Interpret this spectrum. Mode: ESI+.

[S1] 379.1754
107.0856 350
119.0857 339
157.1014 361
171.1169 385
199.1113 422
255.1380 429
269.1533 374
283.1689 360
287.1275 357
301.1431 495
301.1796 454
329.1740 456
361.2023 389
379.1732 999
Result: C20H27O7+; most likely C20H26O7 as [M+H]+. No structure assigned. Estimated probability 0.83. Elutes at 482 s.

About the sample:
Source given for the study: environmental samples
MS platform: Q Exactive
Study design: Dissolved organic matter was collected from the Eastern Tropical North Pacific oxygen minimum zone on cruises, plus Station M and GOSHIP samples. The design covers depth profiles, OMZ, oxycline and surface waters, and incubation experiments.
Extract: solid phase extraction (PPL), methanol
Method: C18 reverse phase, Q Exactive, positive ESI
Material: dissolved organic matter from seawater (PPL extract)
Dataset: Lab ETNP 2017 and 2018
